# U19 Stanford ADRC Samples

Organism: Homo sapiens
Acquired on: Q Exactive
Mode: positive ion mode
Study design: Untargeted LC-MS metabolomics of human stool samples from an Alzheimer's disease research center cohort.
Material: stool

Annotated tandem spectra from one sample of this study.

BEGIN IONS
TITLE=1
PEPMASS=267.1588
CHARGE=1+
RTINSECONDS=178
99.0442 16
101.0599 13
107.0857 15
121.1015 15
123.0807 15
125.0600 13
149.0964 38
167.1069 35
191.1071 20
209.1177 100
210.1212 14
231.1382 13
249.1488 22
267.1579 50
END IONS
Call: Unknown.

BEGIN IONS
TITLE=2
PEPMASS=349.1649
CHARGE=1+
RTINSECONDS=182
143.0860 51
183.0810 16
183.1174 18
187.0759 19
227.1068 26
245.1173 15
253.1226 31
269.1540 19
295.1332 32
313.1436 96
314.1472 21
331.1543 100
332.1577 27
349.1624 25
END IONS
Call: Ion C19H25O6+; neutral C19H24O6, RDBE 8; structure open.
Assigned peaks: 143.0860 C11H11+; 183.0810 C13H11O+; 183.1174 C14H15+; 187.0759 C12H11O2+; 227.1068 C15H15O2+; 245.1173 C15H17O3+; 253.1226 C17H17O2+ (loss of C2H8O4); 269.1540 C18H21O2+ (loss of CH4O4); 295.1332 C19H19O3+ (loss of 3 H2O); 313.1436 C19H21O4+ (loss of 2 H2O); 331.1543 C19H23O5+ (loss of H2O); 349.1624 C19H25O6+ (precursor)

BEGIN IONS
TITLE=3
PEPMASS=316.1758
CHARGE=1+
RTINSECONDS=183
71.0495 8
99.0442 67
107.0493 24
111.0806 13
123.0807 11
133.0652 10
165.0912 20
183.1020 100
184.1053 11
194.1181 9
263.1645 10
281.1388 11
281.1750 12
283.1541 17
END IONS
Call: Ion C15H26NO6+, likely [M+NH4]+ of C15H22O6; structure open. (p = 0.98).
Assigned peaks: 71.0495 C4H7O+; 99.0442 C5H7O2+; 107.0493 C7H7O+; 111.0806 C7H11O+; 123.0807 C8H11O+; 133.0652 C9H9O+; 165.0912 C10H13O2+; 183.1020 C10H15O3+; 194.1181 C11H16NO2+; 281.1388 C15H21O5+ (loss of H2O + NH3)

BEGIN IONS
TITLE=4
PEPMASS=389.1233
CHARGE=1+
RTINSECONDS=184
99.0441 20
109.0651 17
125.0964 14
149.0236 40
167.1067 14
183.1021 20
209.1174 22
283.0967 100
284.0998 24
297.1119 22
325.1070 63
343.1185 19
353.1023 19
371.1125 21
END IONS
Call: Ion formula C20H21O8+; adduct and structure open. (p = 0.98).
Assigned peaks: 99.0441 C5H7O2+; 109.0651 C7H9O+; 125.0964 C8H13O+; 149.0236 C8H5O3+; 167.1067 C10H15O2+; 183.1021 C10H15O3+; 209.1174 C12H17O3+; 283.0967 C17H15O4+; 297.1119 C18H17O4+ (loss of C2H4O4); 325.1070 C19H17O5+ (loss of CH2O2 + H2O); 343.1185 C19H19O6+ (loss of CH2O2); 353.1023 C20H17O6+ (loss of 2 H2O); 371.1125 C20H19O7+ (loss of H2O)

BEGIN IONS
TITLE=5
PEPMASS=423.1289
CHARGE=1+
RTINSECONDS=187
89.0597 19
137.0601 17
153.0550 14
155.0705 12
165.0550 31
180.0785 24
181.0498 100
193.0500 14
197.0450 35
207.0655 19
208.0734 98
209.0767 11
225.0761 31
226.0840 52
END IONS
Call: Ion C20H23O10+, likely [M+H]+ of C20H22O10; structure open. (p = 0.97).
Assigned peaks: 89.0597 C4H9O2+; 137.0601 C8H9O2+; 153.0550 C8H9O3+; 155.0705 C8H11O3+; 165.0550 C9H9O3+; 180.0785 C10H12O3+•; 181.0498 C9H9O4+; 193.0500 C10H9O4+; 197.0450 C9H9O5+; 207.0655 C11H11O4+; 208.0734 C11H12O4+•; 225.0761 C11H13O5+; 226.0840 C11H14O5+•
Ranked candidates for C20H22O10 [M+H]+: COc1cc(C(=O)C(CO)Oc2c(OC)cc(C(=O)O)cc2OC)cc(OC)c1O (47%); not listed (53%)
